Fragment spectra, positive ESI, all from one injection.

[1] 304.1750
strong (>30%): 245.102 [C11H17O6+ loss of C3H9N] 227.091 [C11H15O5+ loss of C3H11NO] 143.070 [C7H11O3+] 125.059 [C7H9O2+]
medium (5-30%): 262.802 199.851 191.771 156.982 144.100 143.036 97.065 [C6H9O+]
weak (<5%): 295.191 250.769 239.124 148.954 85.930
Result: Composition C14H26NO6+; not identified further. It comes off at 237 s.

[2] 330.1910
strong (>30%): 154.086 [C8H12NO2+] 151.075 [C9H11O2+]
medium (5-30%): 253.106 [C13H17O5+ loss of C3H11NO] 225.111 [C12H17O4+] 169.086 [C9H13O3+] 123.080 [C8H11O+]
weak (<5%): 315.871 314.972 314.930 314.750 307.672 295.880 271.117 262.811 237.901 237.887 199.849 196.879 191.837 168.198 158.821 151.129 143.028 123.024 94.960 85.022
Result: Composition C16H28NO6+; not identified further. It comes off at 303 s.

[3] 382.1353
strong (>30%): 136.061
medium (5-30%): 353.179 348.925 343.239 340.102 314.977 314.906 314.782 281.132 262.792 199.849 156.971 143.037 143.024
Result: No annotation. It comes off at 131 s.

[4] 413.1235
strong (>30%): 278.069 [C10H16NO6S+] 260.059 242.048 [C10H12NO4S+] 224.038 [C10H10NO3S+] 200.037 [C8H10NO3S+] 136.061 [C5H6N5+]
medium (5-30%): 353.192 343.257 343.245 341.670 314.956 314.770 307.674 294.060 283.291 262.809 236.201 218.047 [C8H12NO4S+] 199.850 170.972 170.166 143.031 130.864 130.049 [C5H8NO3+] 110.051
Result: C15H21N6O6S+; most likely C15H20N6O6S as [M+H]+. No structure assigned. Class: 5'-deoxyribonucleosides. It comes off at 106 s.
Possible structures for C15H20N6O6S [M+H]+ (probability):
  CC(=O)NC(CSCC1OC(n2cnc3c(N)ncnc32)C(O)C1O)C(=O)O (in silico): 0.19
  something else: 0.81

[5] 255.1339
strong (>30%): 237.123 [C12H17N2O3+ loss of H2O] 213.123 [C10H17N2O3+ loss of C2H2O] 150.091 [C9H12NO+]
medium (5-30%): 219.112 [C12H15N2O2+ loss of 2 H2O] 209.128 [C11H17N2O2+ loss of CH2O2] 195.112 [C10H15N2O2+ loss of C2H4O2] 178.086 [C10H12NO2+ loss of C2H7NO2] 167.118 [C9H15N2O+ loss of C3H4O3]
weak (<5%): 237.146 227.139 223.230 199.849 195.964 192.100 191.117 177.102 173.069 173.056 [C6H9N2O4+ loss of C6H10] 172.982 171.797 157.151 143.021 132.162 130.086 103.946 101.856 92.063 84.080 [C5H10N+] 80.927 76.914 70.921
Result: C12H19N2O4+; most likely C12H18N2O4 as [M+H]+. No structure assigned. Class: Carboxylic acids and derivatives. It comes off at 326 s.
Possible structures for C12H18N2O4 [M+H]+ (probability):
  2-acetamido-6-(5-oxo-2H-pyrrol-1-yl)hexanoic acid, CC(=O)NC(CCCCN1CC=CC1=O)C(=O)O: 0.10
  CC#CC(=O)NCCCCC(NC(C)=O)C(=O)O (in silico): 0.06
  something else: 0.84

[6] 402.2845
strong (>30%): 223.169 [C14H23O2+] 205.158 [C14H21O+] 187.148 [C14H19+] 139.111 [C9H15O+]
medium (5-30%): 353.180 343.239 341.685 325.201 [C18H29O5+ loss of C3H11NO] 314.933 307.189 [C18H27O4+ loss of C3H13NO2] 262.791 195.174 [C13H23O+] 177.163 [C13H21+] 173.059 [C11H9O2+] 163.148 [C12H19+] 149.095 [C10H13O+] 143.024 131.085 [C10H11+] 121.101 [C9H13+]
weak (<5%): 348.942 315.289 315.060 314.794 300.027 278.810 262.849 225.966 199.846 190.784 157.047 144.100 139.077 122.974 100.075
Result: Composition C21H40NO6+; not identified further. Class: Fatty Acyls. It comes off at 415 s.

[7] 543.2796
strong (>30%): 525.268 [C27H41O10+ loss of H2O] 507.257 [C27H39O9+ loss of 2 H2O] 349.237 [C21H33O4+] 331.226 [C21H31O3+]
medium (5-30%): 489.247 [C27H37O8+ loss of 3 H2O] 474.912 467.204 313.216 [C21H29O2+] 307.669 271.204 [C19H27O+] 262.803
weak (<5%): 450.789 355.037 353.197 343.250 315.105 314.934 280.024 199.846 180.174 170.970 156.975 143.030
Result: Composition C27H43O11+; not identified further. It comes off at 420 s.
Possible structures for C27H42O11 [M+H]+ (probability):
  Cortolone-3-glucuronide, CC12CC(OC3OC(C(=O)O)C(O)C(O)C3O)CCC1CCC1C2C(=O)CC2(C)C1CCC2(O)C(O)CO: 0.28
  CC12CCC(OC3OC(C(=O)O)C(O)C(O)C3O)CC1CCC1C2C(=O)CC2(C)C1CCC2(O)C(O)CO: 0.17
  something else: 0.55

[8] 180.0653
strong (>30%): 105.033 [C7H5O+ benzoyl]
medium (5-30%): 162.055 [C9H8NO2+ loss of H2O] 143.032 70.921
Result: C9H9NO3, seen as [M+H]+; assigned to Hippuric acid, O=C(O)CNC(=O)c1ccccc1. Class: Benzene and substituted derivatives. It comes off at 381 s.
Possible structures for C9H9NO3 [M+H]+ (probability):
  Hippuric acid, O=C(O)CNC(=O)c1ccccc1: 0.91
  something else: 0.09

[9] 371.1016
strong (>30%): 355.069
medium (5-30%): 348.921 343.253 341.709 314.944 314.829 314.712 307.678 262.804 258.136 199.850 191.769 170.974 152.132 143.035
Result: Unassigned. It comes off at 319 s.

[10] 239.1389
strong (>30%): 197.128 [C10H17N2O2+ loss of C2H2O] 134.096 [C9H12N+]
medium (5-30%): 221.128 [C12H17N2O2+ loss of H2O] 193.133 [C11H17N2O+ loss of CH2O2] 179.118 [C10H15N2O+ loss of C2H4O2]
weak (<5%): 203.117 199.850 176.106 175.123 162.092 156.975 143.030 85.077 76.918 70.921
Result: C12H19N2O3+; most likely C12H18N2O3 as [M+H]+. No structure assigned. Class: Carboxylic acids and derivatives. It comes off at 369 s.
Possible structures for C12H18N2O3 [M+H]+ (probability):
  CC(=O)NC(CCCCn1cccc1)C(=O)O (in silico): 0.18
  something else: 0.82

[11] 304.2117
strong (>30%): 245.138 [C12H21O5+ loss of C3H9N] 227.127 [C12H19O4+ loss of C3H11NO] 145.049 [C6H9O4+] 125.096 [C8H13O+] 85.028 [C4H5O2+]
medium (5-30%): 144.101 [C7H14NO2+] 143.106 [C8H15O2+] 103.039 [C4H7O3+] 97.101 [C7H13+]
weak (<5%): 262.817 204.123 203.070 161.118 156.976 143.029 107.085 70.921
Result: Composition C15H30NO5+; not identified further. It comes off at 347 s.

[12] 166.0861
strong (>30%): 120.080 [C8H10N+ loss of CH2O2]
weak (<5%): 156.963 155.925 149.060 148.040 143.020 85.047 85.002 70.921 51.911
Result: C9H12NO2+; most likely C9H11NO2 as [M+H]+. No structure assigned. It comes off at 131 s.
Possible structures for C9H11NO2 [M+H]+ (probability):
  Phenylalanine, NC(Cc1ccccc1)C(=O)O: 0.47
  something else: 0.53

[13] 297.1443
strong (>30%): 279.133 [C14H19N2O4+ loss of H2O] 239.139 [C12H19N2O3+ loss of C2H2O2] 192.101 [C11H14NO2+]
medium (5-30%): 262.811 255.133 [C12H19N2O4+ loss of C2H2O] 251.139 [C13H19N2O3+ loss of CH2O2] 221.126 209.129 [C11H17N2O2+ loss of C3H4O3] 199.849 143.023 134.096 [C9H12N+] 70.921
weak (<5%): 261.124 [C14H17N2O3+ loss of 2 H2O] 254.927 208.014 143.032 110.062 92.090 77.910 76.914
Result: C14H21N2O5+; most likely C14H20N2O5 as [M+H]+. No structure assigned. Class: Carboxylic acids and derivatives. It comes off at 337 s.

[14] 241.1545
strong (>30%): 196.096 [C10H14NO3+ loss of C2H7N] 128.107 [C7H14NO+]
medium (5-30%): 168.102 [C9H14NO2+ loss of C3H7NO] 144.102 [C7H14NO2+ loss of C5H7NO] 84.080 [C5H10N+]
weak (<5%): 213.159 [C11H21N2O2+ loss of CO] 158.081 152.107 126.091 100.112 98.096 70.065
Result: Composition C12H21N2O3+; not identified further. It comes off at 81 s.

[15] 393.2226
strong (>30%): 375.212 [C17H31N2O7+ loss of H2O] 357.202 [C17H29N2O6+ loss of 2 H2O] 309.181 [C16H25N2O4+ loss of CH8O4]
medium (5-30%): 343.264 307.679 262.814 231.169 [C11H23N2O3+] 199.847 143.032
weak (<5%): 348.907 339.191 [C17H27N2O5+ loss of 3 H2O] 337.902 315.068 314.874 314.843 314.171 312.814 300.157 287.113 279.762 271.071 156.979 98.111
Result: C17H33N2O8+; most likely C17H32N2O8 as [M+H]+. No structure assigned. It comes off at 248 s.

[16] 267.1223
strong (>30%): 235.096 [C13H15O4+ loss of CH4O] 197.080 [C10H13O4+ loss of C4H6O]
medium (5-30%): 262.803 249.113 239.126 [C13H19O4+ loss of CO] 207.099 156.972 143.025 70.921
weak (<5%): 249.143 221.176 199.847
Result: Composition C14H19O5+; not identified further. It comes off at 341 s.
Possible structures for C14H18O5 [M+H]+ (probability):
  COC1=C(OC)C(=O)C(CCC(C)C=O)=C(C)C1=O: 0.24
  something else: 0.76

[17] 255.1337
strong (>30%): 227.138 [C11H19N2O3+ loss of CO]
medium (5-30%): 238.104 237.123 [C12H17N2O3+ loss of H2O] 199.852 173.056 169.000 168.182 167.119 156.966 143.022 70.921
weak (<5%): 236.798 236.784
Result: Composition C12H19N2O4+; not identified further. It comes off at 202 s.
Possible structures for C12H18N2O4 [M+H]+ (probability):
  CC(C)C1OC(=O)C2CCCN2C(=O)CNC1=O (in silico): 0.11
  CC1OC(=O)C2CCCN2C(=O)C(C)(C)NC1=O (in silico): 0.04
  COC(=O)C(=O)N1CC2(C)CNCC(C)(C1)C2=O: 0.04
  CC(C)C1OC(=O)CNC(=O)C2CCCN2C1=O (in silico): 0.03
  something else: 0.78

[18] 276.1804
strong (>30%): 217.107 [C10H17O5+ loss of C3H9N] 145.049 [C6H9O4+] 85.028 [C4H5O2+]
medium (5-30%): 262.801 199.096 [C10H15O4+ loss of C3H11NO] 173.077 143.038 115.075 [C6H11O2+] 103.039 [C4H7O3+] 97.064 [C6H9O+] 76.922
weak (<5%): 241.222 236.760 228.214 211.072 199.853 190.857 190.798 168.193 144.102 113.952 85.957 81.972
Result: acylcarnitine; CAR 6:0;O; C13H25NO5; [M+H]+. It comes off at 217 s.

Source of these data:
Species: Homo sapiens
Mass spectrometer: LTQ Orbitrap
This injection: time: 360 min; method: positive ionization, DDA, LTQ Orbitrap; treatment: blueberry (Vaccinium corymbosum) supplement; material: urine
Data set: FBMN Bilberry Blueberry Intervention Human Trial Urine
